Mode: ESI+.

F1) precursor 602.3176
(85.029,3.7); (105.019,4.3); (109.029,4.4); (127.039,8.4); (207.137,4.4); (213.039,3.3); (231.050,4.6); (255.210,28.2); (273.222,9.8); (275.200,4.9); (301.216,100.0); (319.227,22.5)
Likely formula C29H44O12 ([M+NH4]+, ion C29H48NO12+). tR 6.3 min.
Annotated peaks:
- 319.227 C20H31O3+
- 301.216 C20H29O2+
- 275.200 C18H27O2+
- 273.222 C19H29O+
- 255.210 C19H27+
- 231.050 C9H11O7+
- 127.039 C6H7O3+
- 109.029 C6H5O2+
- 105.019 C3H5O4+

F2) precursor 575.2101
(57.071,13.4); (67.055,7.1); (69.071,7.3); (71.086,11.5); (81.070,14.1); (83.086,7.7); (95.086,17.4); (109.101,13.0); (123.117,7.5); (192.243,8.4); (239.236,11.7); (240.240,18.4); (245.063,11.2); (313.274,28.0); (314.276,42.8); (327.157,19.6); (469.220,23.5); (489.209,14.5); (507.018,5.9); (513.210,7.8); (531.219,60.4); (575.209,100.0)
Likely formula C27H36O12 ([M+Na]+, ion C27H36NaO12+). tR 6.4 min.
Candidates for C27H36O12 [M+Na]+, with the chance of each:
- CC(C)=CCc1cc(OC2OC(COC(=O)CC(=O)O)C(O)C(O)C2O)cc(CC=C(C)C)c1C(O)C(=O)O (in silico) 0.22
- none of these 0.78
Annotated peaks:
- 575.209 C27H36NaO12+ (precursor)
- 531.219 C26H36NaO10+
- 513.210 C26H34NaO9+
- 489.209 C24H34NaO9+
- 469.220 C25H34NaO7+
- 327.157 C18H24NaO4+
- 245.063 C8H14NaO7+
- 123.117 C9H15+
- 109.101 C8H13+
- 95.086 C7H11+
- 83.086 C6H11+
- 81.070 C6H9+
- 71.086 C5H11+
- 69.071 C5H9+
- 67.055 C5H7+
- 57.071 C4H9+

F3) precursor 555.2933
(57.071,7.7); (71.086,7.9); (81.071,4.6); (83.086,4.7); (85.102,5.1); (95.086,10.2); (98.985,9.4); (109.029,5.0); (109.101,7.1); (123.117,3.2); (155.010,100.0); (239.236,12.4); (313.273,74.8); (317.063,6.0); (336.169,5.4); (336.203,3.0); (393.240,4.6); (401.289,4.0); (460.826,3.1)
[M+H-H2O]+ of LPI 16:0, C25H49O12P. tR 8.7 min.
Annotated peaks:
- 401.289 C22H41O6+
- 393.240 C19H38O6P+
- 317.063 C9H18O10P+
- 313.273 C19H37O3+
- 239.236 C16H31O+
- 155.010 C3H8O5P+
- 109.101 C8H13+
- 109.029 C6H5O2+
- 98.985 H4O4P+
- 95.086 C7H11+
- 85.102 C6H13+
- 83.086 C6H11+
- 81.071 C6H9+
- 71.086 C5H11+
- 57.071 C4H9+

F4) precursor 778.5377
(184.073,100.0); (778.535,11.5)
Likely formula C44H76NO8P ([M+H]+, ion C44H77NO8P+). Class: Glycerophospholipids. tR 7.8 min.
Annotated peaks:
- 778.535 C44H77NO8P+ (precursor)
- 184.073 C5H15NO4P+

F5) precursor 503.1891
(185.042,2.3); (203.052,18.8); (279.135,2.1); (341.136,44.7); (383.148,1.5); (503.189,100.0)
The ion is C24H32NaO10+. tR 6.3 min.
Annotated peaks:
- 503.189 C24H32NaO10+ (precursor)
- 341.136 C18H22NaO5+
- 279.135 C17H20NaO2+
- 203.052 C6H12NaO6+
- 185.042 C6H10NaO5+

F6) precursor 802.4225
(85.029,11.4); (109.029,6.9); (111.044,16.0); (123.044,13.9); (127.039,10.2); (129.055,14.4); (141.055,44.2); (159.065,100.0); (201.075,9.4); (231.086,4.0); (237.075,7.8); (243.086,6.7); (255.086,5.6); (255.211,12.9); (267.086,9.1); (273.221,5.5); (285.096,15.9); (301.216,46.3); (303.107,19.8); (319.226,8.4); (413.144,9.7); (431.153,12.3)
Likely formula C39H60O16 ([M+NH4]+, ion C39H64NO16+). Class: Prenol lipids. tR 6.3 min.
Annotated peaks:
- 431.153 C19H27O11+
- 413.144 C19H25O10+
- 319.226 C20H31O3+
- 303.107 C13H19O8+
- 301.216 C20H29O2+
- 285.096 C13H17O7+
- 273.221 C19H29O+
- 267.086 C13H15O6+
- 255.211 C19H27+
- 255.086 C12H15O6+
- 243.086 C11H15O6+
- 237.075 C12H13O5+
- 201.075 C9H13O5+
- 159.065 C7H11O4+
- 141.055 C7H9O3+
- 129.055 C6H9O3+
- 127.039 C6H7O3+
- 123.044 C7H7O2+
- 111.044 C6H7O2+
- 109.029 C6H5O2+
- 85.029 C4H5O2+

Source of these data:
Species: Stokesia
Acquired on: Orbitrap Fusion
Material: stem
Setting: botanical garden, adult live plants
Title: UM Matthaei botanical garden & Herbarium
